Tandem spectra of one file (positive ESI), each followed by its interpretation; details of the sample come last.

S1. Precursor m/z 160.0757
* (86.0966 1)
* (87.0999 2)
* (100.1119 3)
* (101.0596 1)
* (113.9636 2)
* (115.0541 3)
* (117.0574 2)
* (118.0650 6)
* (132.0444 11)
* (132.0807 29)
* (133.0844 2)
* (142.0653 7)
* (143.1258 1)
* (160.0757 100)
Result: The ion is C10H10NO+. Confidence 1.00. Retention time: 31 s.
Fragment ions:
160.0757 precursor
142.0653 C10H8N+ (loss of H2O)
132.0807 C9H10N+ (loss of CO)
132.0444 C8H6NO+ (loss of C2H4)
118.0650 C8H8N+ (loss of C2H2O)
115.0541 C9H7+ (loss of CH3NO)

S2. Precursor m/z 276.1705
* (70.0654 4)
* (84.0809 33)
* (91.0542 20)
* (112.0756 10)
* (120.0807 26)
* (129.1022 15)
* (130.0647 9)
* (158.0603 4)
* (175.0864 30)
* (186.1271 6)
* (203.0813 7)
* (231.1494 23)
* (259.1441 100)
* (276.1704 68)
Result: The ion is C15H22N3O2+. Confidence 1.00. Retention time: 31 s.
Fragment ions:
276.1704 precursor
259.1441 C15H19N2O2+ (loss of NH3)
231.1494 C14H19N2O+ (loss of CH3NO)
203.0813 C11H11N2O2+ (loss of C4H11N)
186.1271 C13H16N+ (loss of C2H6N2O2)
175.0864 C10H11N2O+
130.0647 C9H8N+
129.1022 C6H13N2O+
120.0807 C8H10N+
112.0756 C6H10NO+
91.0542 C7H7+
84.0809 C5H10N+
70.0654 C4H8N+
Candidates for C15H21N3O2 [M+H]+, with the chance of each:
3-(4-aminobutyl)-6-benzylpiperazine-2,5-dione, NCCCCC1NC(=O)C(Cc2ccccc2)NC1=O, p=0.41
not listed, p=0.59

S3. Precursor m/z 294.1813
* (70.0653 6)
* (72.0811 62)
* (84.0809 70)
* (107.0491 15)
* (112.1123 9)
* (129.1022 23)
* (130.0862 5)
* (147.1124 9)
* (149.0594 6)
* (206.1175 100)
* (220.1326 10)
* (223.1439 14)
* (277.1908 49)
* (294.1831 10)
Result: The ion is C15H24N3O3+. Confidence 0.99. Retention time: 31 s.
Fragment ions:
294.1831 precursor
223.1439 C12H19N2O2+ (loss of C3H5NO)
220.1326 C13H18NO2+ (loss of C2H6N2O)
206.1175 C12H16NO2+ (loss of C3H8N2O)
149.0594 C9H9O2+
147.1124 C6H15N2O2+
130.0862 C6H12NO2+
129.1022 C6H13N2O+
112.1123 C7H14N+
107.0491 C7H7O+
84.0809 C5H10N+
72.0811 C4H10N+
70.0653 C4H8N+

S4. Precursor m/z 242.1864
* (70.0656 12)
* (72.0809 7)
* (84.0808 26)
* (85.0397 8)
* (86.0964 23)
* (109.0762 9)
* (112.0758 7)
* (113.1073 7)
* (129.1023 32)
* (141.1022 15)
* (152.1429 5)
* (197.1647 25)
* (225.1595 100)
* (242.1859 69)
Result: Ion C12H24N3O2+, likely [M+H]+ of C12H23N3O2; structure open. Confidence 0.72. Retention time: 32 s.
Fragment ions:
242.1859 precursor
225.1595 C12H21N2O2+ (loss of NH3)
197.1647 C11H21N2O+ (loss of CH3NO)
152.1429 C10H18N+ (loss of C2H6N2O2)
141.1022 C7H13N2O+
129.1023 C6H13N2O+
113.1073 C6H13N2+
112.0758 C6H10NO+
109.0762 C6H9N2+
86.0964 C5H12N+
85.0397 C3H5N2O+
84.0808 C5H10N+
72.0809 C4H10N+
70.0656 C4H8N+
Candidates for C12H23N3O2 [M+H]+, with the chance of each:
3-(4-aminobutyl)-6-(2-methylpropyl)piperazine-2,5-dione, CC(C)CC1NC(=O)C(CCCCN)NC1=O, p=0.40
3-(4-aminobutyl)-6-[(2S)-butan-2-yl]piperazine-2,5-dione, CCC(C)C1NC(=O)C(CCCCN)NC1=O (in silico), p=0.10
not listed, p=0.50

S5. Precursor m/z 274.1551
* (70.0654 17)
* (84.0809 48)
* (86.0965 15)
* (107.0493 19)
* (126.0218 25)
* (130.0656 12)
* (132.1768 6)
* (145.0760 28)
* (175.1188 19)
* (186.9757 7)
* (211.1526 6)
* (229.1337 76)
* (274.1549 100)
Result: Formula only (level 4): C15H19N3O2, [M+H]+. Retention time: 34 s.
Fragment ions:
274.1549 precursor
229.1337 C14H17N2O+ (loss of CH3NO)
145.0760 C9H9N2+
130.0656 C9H8N+
107.0493 C7H7O+
86.0965 C5H12N+
84.0809 C5H10N+
70.0654 C4H8N+

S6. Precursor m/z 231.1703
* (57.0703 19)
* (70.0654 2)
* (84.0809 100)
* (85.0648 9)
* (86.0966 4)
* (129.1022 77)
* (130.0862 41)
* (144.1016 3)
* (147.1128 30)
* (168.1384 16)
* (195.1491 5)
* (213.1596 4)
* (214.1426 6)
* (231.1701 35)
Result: Ion C11H23N2O3+, likely [M+H]+ of C11H22N2O3; structure open. Confidence 0.99. Retention time: 34 s.
Fragment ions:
231.1701 precursor
195.1491 C11H19N2O+ (loss of 2 H2O)
168.1384 C10H18NO+ (loss of CH5NO2)
147.1128 C6H15N2O2+ (loss of C5H8O)
130.0862 C6H12NO2+
129.1022 C6H13N2O+
85.0648 C5H9O+
84.0809 C5H10N+
57.0703 C4H9+
Candidates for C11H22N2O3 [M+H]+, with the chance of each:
6-amino-2-(3-methylbutanoylamino)hexanoic acid, CC(C)CC(=O)NC(CCCCN)C(=O)O, p=0.12
Lys-C5:0, CCCCC(=O)NC(CCCCN)C(=O)O (in silico), p=0.12
2-amino-6-(pentanoylamino)hexanoic acid, CCCCC(=O)NCCCCC(N)C(=O)O (in silico), p=0.03
not listed, p=0.73

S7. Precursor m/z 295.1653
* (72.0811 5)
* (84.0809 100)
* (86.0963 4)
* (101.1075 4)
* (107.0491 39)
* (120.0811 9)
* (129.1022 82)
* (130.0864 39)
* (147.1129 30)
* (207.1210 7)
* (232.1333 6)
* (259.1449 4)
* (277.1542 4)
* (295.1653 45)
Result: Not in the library, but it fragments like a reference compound (NCCCCC(NC(=O)Cc1ccccc1)C(=O)O) offset by +30.0106 = +CH2O. 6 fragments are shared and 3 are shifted. That gives C15H22N2O4 ([M+H]+). Treat the relationship as a lead only. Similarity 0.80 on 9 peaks. Retention time: 34 s.
Fragment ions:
295.1653 precursor
277.1542 C15H21N2O3+ (loss of H2O)
259.1449 C15H19N2O2+ (loss of 2 H2O)
232.1333 C14H18NO2+ (loss of CH5NO2)
147.1129 C6H15N2O2+
130.0864 C6H12NO2+
129.1022 C6H13N2O+
101.1075 C5H13N2+
84.0809 C5H10N+

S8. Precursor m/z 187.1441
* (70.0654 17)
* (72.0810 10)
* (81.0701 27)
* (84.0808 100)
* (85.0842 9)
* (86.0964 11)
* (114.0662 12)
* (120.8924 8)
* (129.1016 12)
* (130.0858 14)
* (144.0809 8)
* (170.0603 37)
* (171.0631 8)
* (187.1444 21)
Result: Ion C9H19N2O2+, likely [M+H]+ of C9H18N2O2; structure open. Confidence 0.91. Retention time: 35 s.
Fragment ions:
187.1444 precursor
130.0858 C6H12NO2+ (loss of C3H7N)
129.1016 C6H13N2O+ (loss of C3H6O)
86.0964 C5H12N+
84.0808 C5H10N+
81.0701 C6H9+
72.0810 C4H10N+
70.0654 C4H8N+

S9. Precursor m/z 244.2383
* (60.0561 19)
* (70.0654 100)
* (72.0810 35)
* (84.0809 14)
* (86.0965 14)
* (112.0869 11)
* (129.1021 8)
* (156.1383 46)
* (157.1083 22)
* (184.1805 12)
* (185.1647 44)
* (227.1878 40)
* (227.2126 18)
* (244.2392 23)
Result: Ion C13H30N3O+, likely [M+H]+ of C13H29N3O; structure open. Confidence 0.81. Retention time: 36 s.
Fragment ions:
244.2392 precursor
227.2126 C13H27N2O+ (loss of NH3)
185.1647 C10H21N2O+ (loss of C3H9N)
184.1805 C10H22N3+ (loss of C3H8O)
156.1383 C9H18NO+ (loss of C4H12N2)
129.1021 C6H13N2O+
112.0869 C5H10N3+
86.0965 C5H12N+
84.0809 C5H10N+
72.0810 C4H10N+
70.0654 C4H8N+

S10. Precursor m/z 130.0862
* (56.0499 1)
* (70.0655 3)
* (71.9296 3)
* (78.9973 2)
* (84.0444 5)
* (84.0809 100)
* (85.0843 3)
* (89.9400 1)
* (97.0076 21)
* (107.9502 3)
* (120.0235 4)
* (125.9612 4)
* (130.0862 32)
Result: The ion is C6H12NO2+. Likely class: Carboxylic acids and derivatives. May be an in-source fragment. Confidence 1.00. Retention time: 38 s.
Fragment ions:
130.0862 precursor
84.0809 C5H10N+ (loss of CH2O2)
84.0444 C4H6NO+ (loss of C2H6O)

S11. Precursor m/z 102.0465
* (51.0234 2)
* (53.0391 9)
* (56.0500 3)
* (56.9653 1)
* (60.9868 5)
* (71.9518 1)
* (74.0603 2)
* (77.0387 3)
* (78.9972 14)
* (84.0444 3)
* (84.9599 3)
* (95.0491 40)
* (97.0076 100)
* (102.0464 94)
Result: Unassigned. Retention time: 39 s.

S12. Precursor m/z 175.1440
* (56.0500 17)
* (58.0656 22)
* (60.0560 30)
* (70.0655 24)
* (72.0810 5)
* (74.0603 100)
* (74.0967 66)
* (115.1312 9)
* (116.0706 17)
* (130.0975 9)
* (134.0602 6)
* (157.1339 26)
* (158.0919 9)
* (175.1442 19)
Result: Ion C8H19N2O2+, likely [M+H]+ of C8H18N2O2; structure open. Confidence 0.94. Retention time: 42 s.
Fragment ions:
175.1442 precursor
157.1339 C8H17N2O+ (loss of H2O)
116.0706 C5H10NO2+ (loss of C3H9N)
74.0967 C4H12N+
74.0603 C3H8NO+
72.0810 C4H10N+
70.0655 C4H8N+
58.0656 C3H8N+
56.0500 C3H6N+
Candidates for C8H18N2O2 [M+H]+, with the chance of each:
2-amino-3-hydroxy-N-(2-methylpropyl)butanamide, CC(C)CNC(=O)C(N)C(C)O, p=0.16
CCCCNC(=O)C(N)C(C)O (in silico), p=0.08
not listed, p=0.76

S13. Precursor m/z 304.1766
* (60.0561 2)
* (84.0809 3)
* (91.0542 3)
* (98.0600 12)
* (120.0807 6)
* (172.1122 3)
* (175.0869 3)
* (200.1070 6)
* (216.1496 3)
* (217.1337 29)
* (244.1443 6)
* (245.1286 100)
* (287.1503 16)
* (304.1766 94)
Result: The ion is C15H22N5O2+. Likely class: Carboxylic acids and derivatives. Confidence 1.00. Retention time: 42 s.
Fragment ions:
304.1766 precursor
287.1503 C15H19N4O2+ (loss of NH3)
245.1286 C14H17N2O2+ (loss of CH5N3)
244.1443 C14H18N3O+ (loss of CH4N2O)
217.1337 C13H17N2O+ (loss of C2H5N3O)
200.1070 C13H14NO+
120.0807 C8H10N+
98.0600 C5H8NO+

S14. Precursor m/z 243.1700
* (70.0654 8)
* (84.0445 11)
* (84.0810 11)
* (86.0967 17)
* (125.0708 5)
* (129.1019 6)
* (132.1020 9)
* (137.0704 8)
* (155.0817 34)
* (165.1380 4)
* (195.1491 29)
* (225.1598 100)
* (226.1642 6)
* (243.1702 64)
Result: The ion is C12H23N2O3+. Confidence 0.99. Retention time: 43 s.
Fragment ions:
243.1702 precursor
225.1598 C12H21N2O2+ (loss of H2O)
195.1491 C11H19N2O+ (loss of CH4O2)
165.1380 C10H17N2+ (loss of C2H6O3)
155.0817 C7H11N2O2+ (loss of C5H12O)
132.1020 C6H14NO2+
129.1019 C6H13N2O+
125.0708 C6H9N2O+
86.0967 C5H12N+
84.0810 C5H10N+
84.0445 C4H6NO+
70.0654 C4H8N+

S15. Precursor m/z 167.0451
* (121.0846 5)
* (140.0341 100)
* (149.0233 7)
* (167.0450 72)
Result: Ion C7H7N2O3+, likely [M+H]+ of C7H6N2O3; structure open. Confidence 0.90. Retention time: 44 s.
Fragment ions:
167.0450 precursor
140.0341 C6H6NO3+ (loss of HCN)

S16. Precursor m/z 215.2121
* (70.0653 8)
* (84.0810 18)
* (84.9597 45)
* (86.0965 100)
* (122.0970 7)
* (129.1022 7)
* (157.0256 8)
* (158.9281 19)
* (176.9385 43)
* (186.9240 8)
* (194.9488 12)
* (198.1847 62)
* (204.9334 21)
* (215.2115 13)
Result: Ion C12H27N2O+, likely [M+H]+ of C12H26N2O; structure open. Confidence 0.93. Retention time: 46 s.
Fragment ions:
215.2115 precursor
198.1847 C12H24NO+ (loss of NH3)
129.1022 C6H13N2O+ (loss of C6H14)
86.0965 C5H12N+
84.0810 C5H10N+
70.0653 C4H8N+

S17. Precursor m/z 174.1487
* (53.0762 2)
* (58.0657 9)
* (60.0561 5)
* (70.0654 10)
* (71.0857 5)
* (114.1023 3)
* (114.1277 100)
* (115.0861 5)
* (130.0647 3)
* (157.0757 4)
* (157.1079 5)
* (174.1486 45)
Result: Ion C9H20NO2+, likely [M+H]+ of C9H19NO2; structure open. Confidence 0.94. Retention time: 47 s.
Fragment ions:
174.1486 precursor
114.1277 C7H16N+ (loss of C2H4O2)
71.0857 C5H11+
70.0654 C4H8N+
58.0657 C3H8N+
Candidates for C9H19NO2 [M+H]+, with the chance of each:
Imagabalin, CCCC(C)CC(N)CC(=O)O, p=0.13
3-(3-methylbutylamino)butanoic acid, CC(C)CCNC(C)CC(=O)O, p=0.03
not listed, p=0.84

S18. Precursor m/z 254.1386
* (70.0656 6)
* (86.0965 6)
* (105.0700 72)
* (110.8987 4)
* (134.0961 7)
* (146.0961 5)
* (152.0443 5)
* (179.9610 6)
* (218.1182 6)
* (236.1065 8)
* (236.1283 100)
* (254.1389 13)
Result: Ion C13H20NO4+, likely [M+H]+ of C13H19NO4; structure open. Likely class: Benzene and substituted derivatives. Confidence 0.97. Retention time: 48 s.
Fragment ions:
254.1389 precursor
236.1283 C13H18NO3+ (loss of H2O)
218.1182 C13H16NO2+ (loss of 2 H2O)
146.0961 C10H12N+
134.0961 C9H12N+
105.0700 C8H9+
86.0965 C5H12N+
70.0656 C4H8N+

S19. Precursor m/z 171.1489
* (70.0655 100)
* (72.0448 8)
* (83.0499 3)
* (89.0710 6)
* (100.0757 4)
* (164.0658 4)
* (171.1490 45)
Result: Ion C9H19N2O+, likely [M+H]+ of C9H18N2O; structure open. Confidence 0.95. Retention time: 48 s.
Fragment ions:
171.1490 precursor
89.0710 C3H9N2O+ (loss of C6H10)
72.0448 C3H6NO+ (loss of C6H13N)
70.0655 C4H8N+

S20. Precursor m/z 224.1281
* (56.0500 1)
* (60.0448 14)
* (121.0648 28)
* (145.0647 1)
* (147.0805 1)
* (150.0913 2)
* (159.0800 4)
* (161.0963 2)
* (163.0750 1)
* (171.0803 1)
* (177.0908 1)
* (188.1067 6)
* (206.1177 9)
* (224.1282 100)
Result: The ion is C12H18NO3+. Confidence 1.00. Retention time: 49 s.
Fragment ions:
224.1282 precursor
206.1177 C12H16NO2+ (loss of H2O)
188.1067 C12H14NO+ (loss of 2 H2O)
161.0963 C11H13O+ (loss of CH5NO2)
159.0800 C11H11O+ (loss of CH7NO2)
150.0913 C9H12NO+ (loss of C3H6O2)
121.0648 C8H9O+
60.0448 C2H6NO+

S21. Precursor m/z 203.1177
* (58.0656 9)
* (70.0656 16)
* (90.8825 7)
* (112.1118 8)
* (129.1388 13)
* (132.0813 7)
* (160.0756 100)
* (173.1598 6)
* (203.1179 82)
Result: The ion is C12H15N2O+. Confidence 0.98. Retention time: 50 s.
Fragment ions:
203.1179 precursor
160.0756 C10H10NO+ (loss of C2H5N)
132.0813 C9H10N+ (loss of C3H5NO)
70.0656 C4H8N+
58.0656 C3H8N+
Candidates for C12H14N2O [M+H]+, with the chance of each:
1-(1-benzofuran-7-yl)piperazine, c1cc(N2CCNCC2)c2occc2c1, p=0.15
2-methyl-1,3,4,9-tetrahydropyrido[3,4-b]indol-6-ol, CN1CCc2c([nH]c3ccc(O)cc23)C1, p=0.07
2-[(3S)-1-methylpyrrolidin-3-yl]-1,3-benzoxazole, CN1CCC(c2nc3ccccc3o2)C1, p=0.04
2-methyl-1,3,4,5-tetrahydropyrido[4,3-b]indol-8-ol, CN1CCc2[nH]c3ccc(O)cc3c2C1, p=0.03
not listed, p=0.71

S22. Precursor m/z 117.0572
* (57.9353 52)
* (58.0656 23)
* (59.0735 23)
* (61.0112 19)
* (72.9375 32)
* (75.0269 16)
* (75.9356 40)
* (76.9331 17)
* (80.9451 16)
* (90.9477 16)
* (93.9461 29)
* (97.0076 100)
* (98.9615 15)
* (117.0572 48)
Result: No confident match or formula. Retention time: 51 s.

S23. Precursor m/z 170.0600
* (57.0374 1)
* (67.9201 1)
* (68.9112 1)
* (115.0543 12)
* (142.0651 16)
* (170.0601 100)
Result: The ion is C11H8NO+. Confidence 1.00. Retention time: 54 s.
Fragment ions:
170.0601 precursor
142.0651 C10H8N+ (loss of CO)
115.0543 C9H7+ (loss of C2HNO)
Candidates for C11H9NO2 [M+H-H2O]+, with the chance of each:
Indoleacrylic acid, O=C(O)C=Cc1c[nH]c2ccccc12, p=0.30
3-amino-2-naphthoic acid, Nc1cc2ccccc2cc1C(=O)O, p=0.07
not listed, p=0.63

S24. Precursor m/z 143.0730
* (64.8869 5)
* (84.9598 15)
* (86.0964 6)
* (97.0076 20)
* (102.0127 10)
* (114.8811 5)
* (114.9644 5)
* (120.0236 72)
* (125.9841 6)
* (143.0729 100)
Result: Unknown. Retention time: 55 s.

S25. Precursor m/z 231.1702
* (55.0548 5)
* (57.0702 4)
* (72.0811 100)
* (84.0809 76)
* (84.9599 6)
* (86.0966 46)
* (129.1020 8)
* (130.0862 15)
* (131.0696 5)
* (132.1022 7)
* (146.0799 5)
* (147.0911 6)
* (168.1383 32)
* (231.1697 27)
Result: The ion is C11H23N2O3+. Confidence 1.00. Retention time: 57 s.
Fragment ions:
231.1697 precursor
168.1383 C10H18NO+ (loss of CH5NO2)
147.0911 C9H11N2+ (loss of C2H12O3)
132.1022 C6H14NO2+ (loss of C5H9NO)
131.0696 C6H11O3+
130.0862 C6H12NO2+
129.1020 C6H13N2O+
86.0966 C5H12N+
84.0809 C5H10N+
72.0811 C4H10N+
57.0702 C4H9+
55.0548 C4H7+

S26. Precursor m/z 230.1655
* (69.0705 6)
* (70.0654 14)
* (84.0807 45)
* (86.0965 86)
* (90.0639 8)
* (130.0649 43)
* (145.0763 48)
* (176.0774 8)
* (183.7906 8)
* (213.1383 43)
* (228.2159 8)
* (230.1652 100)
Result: Ion C14H20N3+, likely [M+H]+ of C14H19N3; structure open. Confidence 0.71. Retention time: 58 s.
Fragment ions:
230.1652 precursor
213.1383 C14H17N2+ (loss of NH3)
145.0763 C9H9N2+ (loss of C5H11N)
130.0649 C9H8N+
86.0965 C5H12N+
84.0807 C5H10N+
70.0654 C4H8N+
69.0705 C5H9+

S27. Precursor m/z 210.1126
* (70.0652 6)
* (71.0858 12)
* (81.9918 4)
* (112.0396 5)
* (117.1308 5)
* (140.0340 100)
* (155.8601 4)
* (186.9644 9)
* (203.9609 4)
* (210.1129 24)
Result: Ion C11H16NO3+, likely [M+H]+ of C11H15NO3; structure open. Confidence 0.91. Retention time: 65 s.
Fragment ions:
210.1129 precursor
140.0340 C6H6NO3+ (loss of C5H10)
112.0396 C5H6NO2+ (loss of C6H10O)
81.9918 C3NO2+
71.0858 C5H11+
70.0652 C4H8N+
Candidates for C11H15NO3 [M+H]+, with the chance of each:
CC(C)CCOC(=O)c1cccnc1O (in silico), p=0.13
not listed, p=0.87

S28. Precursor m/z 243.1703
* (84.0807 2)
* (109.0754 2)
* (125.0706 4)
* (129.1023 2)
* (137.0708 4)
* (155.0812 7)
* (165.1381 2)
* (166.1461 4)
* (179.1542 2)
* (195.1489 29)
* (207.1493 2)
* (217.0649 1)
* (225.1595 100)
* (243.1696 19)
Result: The ion is C12H23N2O3+. Confidence 0.99. Retention time: 66 s.
Fragment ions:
243.1696 precursor
225.1595 C12H21N2O2+ (loss of H2O)
195.1489 C11H19N2O+ (loss of CH4O2)
155.0812 C7H11N2O2+ (loss of C5H12O)

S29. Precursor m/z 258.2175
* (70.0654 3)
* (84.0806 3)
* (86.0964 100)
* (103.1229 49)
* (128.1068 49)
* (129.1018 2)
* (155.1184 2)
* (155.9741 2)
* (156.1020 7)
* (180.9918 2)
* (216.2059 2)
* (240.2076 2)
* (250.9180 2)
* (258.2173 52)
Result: Ion C13H28N3O2+, likely [M+H]+ of C13H27N3O2; structure open. Confidence 0.98. Retention time: 69 s.
Fragment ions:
258.2173 precursor
156.1020 C8H14NO2+
128.1068 C7H14NO+
103.1229 C5H15N2+
86.0964 C5H12N+
Candidates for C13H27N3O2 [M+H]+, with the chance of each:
CC(=O)NC(CC(C)C)C(=O)NCCCCCN (in silico), p=0.10
CCC(C)C(NC(C)=O)C(=O)NCCCCCN (in silico), p=0.08
not listed, p=0.82

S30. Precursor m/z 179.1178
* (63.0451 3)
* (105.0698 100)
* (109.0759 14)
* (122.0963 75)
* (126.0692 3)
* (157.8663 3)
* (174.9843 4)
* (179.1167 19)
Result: The ion is C10H15N2O+. Confidence 1.00. Retention time: 74 s.
Fragment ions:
179.1167 precursor
122.0963 C8H12N+ (loss of C2H3NO)
109.0759 C6H9N2+ (loss of C4H6O)
105.0698 C8H9+ (loss of C2H6N2O)

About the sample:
Source given for the study: environmental samples
Acquired on: Q Exactive
Method: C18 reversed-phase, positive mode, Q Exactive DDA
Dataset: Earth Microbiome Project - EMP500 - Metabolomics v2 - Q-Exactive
